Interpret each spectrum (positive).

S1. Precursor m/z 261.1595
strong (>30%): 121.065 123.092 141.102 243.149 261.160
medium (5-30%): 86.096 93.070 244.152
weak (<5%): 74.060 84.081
Composition C15H21N2O2+; not identified further. (p = 0.99). Retention time: 2.5 min.
Annotated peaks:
74.060 C3H8NO+
84.081 C5H10N+
86.096 C5H12N+
93.070 C7H9+
121.065 C8H9O+
123.092 C7H11N2+
141.102 C7H13N2O+
243.149 C15H19N2O+ (loss of H2O)
261.160 C15H21N2O2+ precursor

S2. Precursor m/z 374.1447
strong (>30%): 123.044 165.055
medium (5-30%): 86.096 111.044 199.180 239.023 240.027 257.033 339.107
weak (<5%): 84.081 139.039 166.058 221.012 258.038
Composition C16H24NO9+; not identified further. (p = 1.00). Retention time: 1.2 min.
Annotated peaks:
111.044 C6H7O2+
123.044 C7H7O2+
139.039 C7H7O3+
165.055 C9H9O3+
339.107 C16H19O8+ (loss of H2O + NH3)

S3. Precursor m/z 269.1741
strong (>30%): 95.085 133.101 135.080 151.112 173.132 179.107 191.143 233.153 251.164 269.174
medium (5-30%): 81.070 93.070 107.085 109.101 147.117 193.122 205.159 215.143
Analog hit: Dihydroartemisinin | CC1CCC2C(C)C(O)OC3OC4(C)CCC1C32OO4 | [M+H-H2O]+ | delta +2.0157 | +H2. Ion formula C15H25O4+. The scaffold is a hypothesis. Retention time: 2.2 min.
Annotated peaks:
81.070 C6H9+
93.070 C7H9+
95.085 C7H11+
107.085 C8H11+
109.101 C8H13+
135.080 C9H11O+
147.117 C11H15+
151.112 C10H15O+
173.132 C13H17+ (loss of C2H8O4)
191.143 C13H19O+ (loss of C2H6O3)
193.122 C12H17O2+ (loss of C3H8O2)
205.159 C14H21O+ (loss of CH2O2 + H2O)
215.143 C15H19O+ (loss of 3 H2O)
233.153 C15H21O2+ (loss of 2 H2O)
251.164 C15H23O3+ (loss of H2O)
269.174 C15H25O4+ precursor

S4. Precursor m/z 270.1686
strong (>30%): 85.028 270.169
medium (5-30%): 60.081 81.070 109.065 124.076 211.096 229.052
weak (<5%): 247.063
acylcarnitine; CAR 7:2; C14H23NO4; [M+H]+. Retention time: 3.3 min.
Annotated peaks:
60.081 C3H10N+
81.070 C6H9+
85.028 C4H5O2+
109.065 C7H9O+
124.076 C7H10NO+
211.096 C11H15O4+ (loss of C3H9N)
270.169 C14H24NO4+ precursor

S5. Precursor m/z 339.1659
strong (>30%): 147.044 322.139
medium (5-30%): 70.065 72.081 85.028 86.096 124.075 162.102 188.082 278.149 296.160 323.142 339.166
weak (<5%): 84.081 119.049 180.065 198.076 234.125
Ion C15H23N4O5+; neutral C15H22N4O5, RDBE 7; structure open. Retention time: 2.4 min.
Annotated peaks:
70.065 C4H8N+
72.081 C4H10N+
84.081 C5H10N+
85.028 C4H5O2+
86.096 C5H12N+
119.049 C8H7O+
124.075 C7H10NO+
147.044 C9H7O2+
162.102 C9H12N3+
180.065 C9H10NO3+
188.082 C10H10N3O+
198.076 C9H12NO4+
234.125 C12H16N3O2+
278.149 C14H20N3O3+ (loss of CH3NO2)
296.160 C14H22N3O4+ (loss of HNCO)
322.139 C15H20N3O5+ (loss of NH3)
339.166 C15H23N4O5+ precursor

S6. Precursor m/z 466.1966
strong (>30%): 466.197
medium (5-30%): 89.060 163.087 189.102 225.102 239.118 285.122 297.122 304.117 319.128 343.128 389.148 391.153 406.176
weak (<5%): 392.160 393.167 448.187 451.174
Ion C25H28N3O6+, likely [M+H]+ of C25H27N3O6; structure open. (p = 0.96). Retention time: 4.4 min.
Ranked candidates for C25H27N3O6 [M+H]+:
Uroerythrin, C=CC1=C(C)C(=O)N=C1C=c1[nH]c(=Cc2[nH]c(O)c(C)c2CCC(=O)O)c(CCC(=O)O)c1C (29%)
C=CC1=C(C)C(=Cc2[nH]c(C=C3NC(=O)C(C)=C3CCC(=O)O)c(CCC(=O)O)c2C)NC1=O (25%)
other (46%)
Annotated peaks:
163.087 C9H11N2O+
189.102 C11H13N2O+
225.102 C14H13N2O+
239.118 C15H15N2O+
285.122 C16H17N2O3+
297.122 C17H17N2O3+
304.117 C16H18NO5+
319.128 C16H19N2O5+
343.128 C18H19N2O5+
389.148 C23H21N2O4+ (loss of C2H7NO2)
392.160 C22H22N3O4+ (loss of C3H6O2)
393.167 C22H23N3O4+•
406.176 C23H24N3O4+ (loss of C2H4O2)
448.187 C25H26N3O5+ (loss of H2O)
451.174 C24H25N3O6+•
466.197 C25H28N3O6+ precursor

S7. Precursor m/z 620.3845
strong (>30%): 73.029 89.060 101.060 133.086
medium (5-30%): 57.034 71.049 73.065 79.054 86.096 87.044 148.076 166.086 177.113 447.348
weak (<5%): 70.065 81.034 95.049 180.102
Ion C27H58NO14+, likely [M+NH4]+ of C27H54O14; structure open. (p = 0.94). Retention time: 3.7 min.
Ranked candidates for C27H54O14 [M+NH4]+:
CCOC(=O)CCOCCOCCOCCOCCOCCOCCOCCOCCOCCOCCOCCO (51%)
CCC(=O)OCCOCCOCCOCCOCCOCCOCCOCCOCCOCCOCCOCCO (in silico) (3%)
other (46%)
Annotated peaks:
57.034 C3H5O+
71.049 C4H7O+
73.029 C3H5O2+
73.065 C4H9O+
79.054 C6H7+
81.034 C5H5O+
87.044 C4H7O2+
89.060 C4H9O2+
95.049 C6H7O+
101.060 C5H9O2+
166.086 C9H12NO2+
177.113 C8H17O4+
180.102 C10H14NO2+

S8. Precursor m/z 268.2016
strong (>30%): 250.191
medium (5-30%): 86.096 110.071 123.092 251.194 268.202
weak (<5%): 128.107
Ion formula probably C14H26N3O2+. (p = 0.81). Retention time: 1.5 min.
Annotated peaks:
86.096 C5H12N+
110.071 C5H8N3+
123.092 C7H11N2+
128.107 C7H14NO+
250.191 C14H24N3O+ (loss of H2O)
268.202 C14H26N3O2+ precursor

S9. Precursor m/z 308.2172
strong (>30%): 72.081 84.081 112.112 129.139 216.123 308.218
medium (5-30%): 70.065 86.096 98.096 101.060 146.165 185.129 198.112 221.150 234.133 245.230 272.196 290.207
Ion C13H30N3O5+, likely [M+H]+ of C13H29N3O5; structure open. (p = 0.94). Retention time: 3.7 min.
Annotated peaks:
70.065 C4H8N+
72.081 C4H10N+
84.081 C5H10N+
86.096 C5H12N+
98.096 C6H12N+
101.060 C5H9O2+
112.112 C7H14N+
129.139 C7H17N2+
146.165 C7H20N3+
198.112 C10H16NO3+
216.123 C10H18NO4+ (loss of C3H12N2O)
221.150 C9H21N2O4+ (loss of C4H9NO)
234.133 C10H20NO5+ (loss of C3H10N2)
272.196 C13H26N3O3+ (loss of 2 H2O)
290.207 C13H28N3O4+ (loss of H2O)
308.218 C13H30N3O5+ precursor

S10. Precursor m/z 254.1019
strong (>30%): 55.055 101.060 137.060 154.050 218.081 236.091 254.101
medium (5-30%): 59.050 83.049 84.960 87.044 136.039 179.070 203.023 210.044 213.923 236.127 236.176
Ion C12H16NO5+, likely [M+H]+ of C12H15NO5; structure open. (p = 0.99). Retention time: 1.1 min.
Ranked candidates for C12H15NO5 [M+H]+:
CC(CCC(=O)O)Nc1c(O)cccc1C(=O)O (in silico) (4%)
O=C(O)CCCCNc1c(O)cccc1C(=O)O (in silico) (4%)
CC(CCC(=O)O)Nc1cc(C(=O)O)ccc1O (in silico) (3%)
other (89%)
Annotated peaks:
55.055 C4H7+
59.050 C3H7O+
83.049 C5H7O+
87.044 C4H7O2+
101.060 C5H9O2+
136.039 C7H6NO2+
137.060 C8H9O2+
154.050 C7H8NO3+
179.070 C10H11O3+ (loss of C2H5NO2)
218.081 C12H12NO3+ (loss of 2 H2O)
236.091 C12H14NO4+ (loss of H2O)
254.101 C12H16NO5+ precursor

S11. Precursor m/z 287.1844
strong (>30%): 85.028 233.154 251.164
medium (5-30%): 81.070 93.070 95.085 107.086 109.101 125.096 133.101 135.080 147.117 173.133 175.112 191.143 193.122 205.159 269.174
Ion C15H27O5+, likely [M+H]+ of C15H26O5; structure open. (p = 0.75). Retention time: 2.7 min.
Annotated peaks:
81.070 C6H9+
85.028 C4H5O2+
93.070 C7H9+
95.085 C7H11+
107.086 C8H11+
109.101 C8H13+
125.096 C8H13O+
135.080 C9H11O+
147.117 C11H15+
173.133 C13H17+
175.112 C12H15O+
191.143 C13H19O+ (loss of C2H8O4)
193.122 C12H17O2+ (loss of C3H10O3)
205.159 C14H21O+ (loss of CH6O4)
233.154 C15H21O2+ (loss of 3 H2O)
251.164 C15H23O3+ (loss of 2 H2O)
269.174 C15H25O4+ (loss of H2O)

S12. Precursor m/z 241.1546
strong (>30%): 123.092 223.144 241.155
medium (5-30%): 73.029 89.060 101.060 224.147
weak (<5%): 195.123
Ion C12H21N2O3+, likely [M+H]+ of C12H20N2O3; structure open. (p = 0.70). Retention time: 1.0 min.
Annotated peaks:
73.029 C3H5O2+
101.060 C5H9O2+
123.092 C7H11N2+
223.144 C12H19N2O2+ (loss of H2O)
241.155 C12H21N2O3+ precursor

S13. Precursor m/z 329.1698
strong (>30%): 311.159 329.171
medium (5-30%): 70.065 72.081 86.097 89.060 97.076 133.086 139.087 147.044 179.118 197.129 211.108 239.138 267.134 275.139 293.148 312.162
Ion formula probably C15H25N2O6+. (p = 0.84). Retention time: 0.8 min.
Annotated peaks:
70.065 C4H8N+
72.081 C4H10N+
86.097 C5H12N+
89.060 C4H9O2+
97.076 C5H9N2+
139.087 C7H11N2O+
147.044 C9H7O2+
179.118 C10H15N2O+
197.129 C10H17N2O2+
211.108 C10H15N2O3+
239.138 C12H19N2O3+ (loss of C3H6O3)
267.134 C13H19N2O4+ (loss of C2H6O2)
275.139 C15H19N2O3+ (loss of 3 H2O)
293.148 C15H21N2O4+ (loss of 2 H2O)
311.159 C15H23N2O5+ (loss of H2O)
329.171 C15H25N2O6+ precursor

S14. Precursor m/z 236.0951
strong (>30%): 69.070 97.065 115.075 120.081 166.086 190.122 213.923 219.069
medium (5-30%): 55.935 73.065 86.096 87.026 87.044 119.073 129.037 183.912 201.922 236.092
Ion C9H18NO4S+, likely [M+H]+ of C9H17NO4S; structure open. (p = 0.96). Retention time: 1.0 min.
Ranked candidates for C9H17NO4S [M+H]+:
6-(2-amino-2-carboxyethyl)sulfanylhexanoic acid, NC(CSCCCCCC(=O)O)C(=O)O (41%)
CCCC(CC(=O)O)SCC(N)C(=O)O (in silico) (3%)
other (56%)
Annotated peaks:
69.070 C5H9+
73.065 C4H9O+
86.096 C5H12N+
87.026 C4H7S+
87.044 C4H7O2+
97.065 C6H9O+
115.075 C6H11O2+
119.073 C8H9N+•
120.081 C8H10N+
129.037 C6H9OS+
166.086 C9H12NO2+ (loss of H6O2S)
219.069 C9H15O4S+ (loss of NH3)

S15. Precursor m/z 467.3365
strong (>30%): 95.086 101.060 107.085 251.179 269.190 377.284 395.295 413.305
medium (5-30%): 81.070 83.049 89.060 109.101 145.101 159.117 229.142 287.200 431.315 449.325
Composition C27H47O6+; not identified further. (p = 1.00). Retention time: 4.2 min.
Annotated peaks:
81.070 C6H9+
83.049 C5H7O+
95.086 C7H11+
101.060 C5H9O2+
107.085 C8H11+
109.101 C8H13+
145.101 C11H13+
159.117 C12H15+
229.142 C12H21O4+
251.179 C19H23+
377.284 C27H37O+ (loss of H10O5)
395.295 C27H39O2+ (loss of H8O4)
413.305 C27H41O3+ (loss of 3 H2O)
431.315 C27H43O4+ (loss of 2 H2O)
449.325 C27H45O5+ (loss of H2O)

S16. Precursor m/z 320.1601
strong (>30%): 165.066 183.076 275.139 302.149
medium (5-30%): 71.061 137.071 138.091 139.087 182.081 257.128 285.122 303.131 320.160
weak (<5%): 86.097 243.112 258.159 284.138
Ion C16H22N3O4+, likely [M+H]+ of C16H21N3O4; structure open. (p = 0.84). Retention time: 2.9 min.
Annotated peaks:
71.061 C3H7N2+
86.097 C5H12N+
137.071 C7H9N2O+
138.091 C8H12NO+
139.087 C7H11N2O+
165.066 C8H9N2O2+
182.081 C9H12NO3+
183.076 C8H11N2O3+
243.112 C14H15N2O2+ (loss of C2H7NO2)
257.128 C15H17N2O2+ (loss of CH5NO2)
258.159 C15H20N3O+ (loss of CH2O3)
275.139 C15H19N2O3+ (loss of CH3NO)
284.138 C16H18N3O2+ (loss of 2 H2O)
285.122 C16H17N2O3+ (loss of H2O + NH3)
302.149 C16H20N3O3+ (loss of H2O)
320.160 C16H22N3O4+ precursor

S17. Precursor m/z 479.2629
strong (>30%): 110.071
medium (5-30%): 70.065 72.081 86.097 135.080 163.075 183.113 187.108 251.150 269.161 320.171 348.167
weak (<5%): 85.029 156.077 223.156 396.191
Composition C22H35N6O6+; not identified further. Likely class: Polypeptides. (p = 0.94). Retention time: 2.9 min.
Annotated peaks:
70.065 C4H8N+
72.081 C4H10N+
85.029 C4H5O2+
86.097 C5H12N+
110.071 C5H8N3+
135.080 C9H11O+
156.077 C6H10N3O2+
163.075 C10H11O2+
183.113 C9H15N2O2+
187.108 C8H15N2O3+
223.156 C11H19N4O+
251.150 C12H19N4O2+
269.161 C12H21N4O3+
320.171 C15H22N5O3+
348.167 C16H22N5O4+

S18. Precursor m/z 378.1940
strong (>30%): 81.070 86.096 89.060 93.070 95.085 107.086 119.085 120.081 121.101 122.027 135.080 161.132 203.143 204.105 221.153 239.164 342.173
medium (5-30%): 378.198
Ion C17H32NO6S+, likely [M+H]+ of C17H31NO6S; structure open. (p = 0.93). Retention time: 3.0 min.
Annotated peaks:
81.070 C6H9+
86.096 C5H12N+
89.060 C4H9O2+
93.070 C7H9+
95.085 C7H11+
107.086 C8H11+
119.085 C9H11+
120.081 C8H10N+
121.101 C9H13+
122.027 C3H8NO2S+
135.080 C9H11O+
161.132 C12H17+
203.143 C14H19O+
204.105 C9H18NO2S+
221.153 C14H21O2+
239.164 C14H23O3+
342.173 C17H28NO4S+ (loss of 2 H2O)
378.198 C17H32NO6S+ precursor

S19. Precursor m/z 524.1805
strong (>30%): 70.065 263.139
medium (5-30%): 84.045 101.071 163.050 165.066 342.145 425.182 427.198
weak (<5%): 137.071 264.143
Ion C22H30N5O8S+, likely [M+NH4]+ of C22H26N4O8S; structure open. (p = 0.91). Retention time: 2.7 min.
Annotated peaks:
70.065 C4H8N+
84.045 C4H6NO+
101.071 C4H9N2O+
137.071 C7H9N2O+
163.050 C8H7N2O2+
165.066 C8H9N2O2+
263.139 C14H19N2O3+
425.182 C22H25N4O5+ (loss of H5NO3S)
427.198 C22H27N4O5+ (loss of H3NO3S)

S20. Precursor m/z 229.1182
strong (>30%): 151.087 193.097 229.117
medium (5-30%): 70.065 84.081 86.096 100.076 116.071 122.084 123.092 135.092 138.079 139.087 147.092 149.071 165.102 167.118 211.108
Ion C10H17N2O4+, likely [M+H]+ of C10H16N2O4; structure open. (p = 0.96). Retention time: 0.5 min.
Annotated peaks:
70.065 C4H8N+
84.081 C5H10N+
86.096 C5H12N+
100.076 C5H10NO+
116.071 C5H10NO2+
122.084 C7H10N2+•
123.092 C7H11N2+
135.092 C8H11N2+ (loss of C2H6O4)
139.087 C7H11N2O+ (loss of C3H6O3)
147.092 C9H11N2+ (loss of CH6O4)
149.071 C8H9N2O+ (loss of C2H8O3)
151.087 C8H11N2O+ (loss of C2H6O3)
165.102 C9H13N2O+ (loss of CH2O2 + H2O)
167.118 C9H15N2O+ (loss of CH2O3)
193.097 C10H13N2O2+ (loss of 2 H2O)
211.108 C10H15N2O3+ (loss of H2O)
229.117 C10H17N2O4+ precursor

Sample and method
Source: Homo sapiens
Acquired on: Q Exactive
Study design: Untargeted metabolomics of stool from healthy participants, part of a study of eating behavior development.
Clinical group: healthy
Material: stool
Method: C18 RP-UHPLC, Q Exactive, positive mode
Extract: ethanol-water (9:1)
Study: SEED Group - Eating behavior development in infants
Keywords: Metabolomics
MassIVE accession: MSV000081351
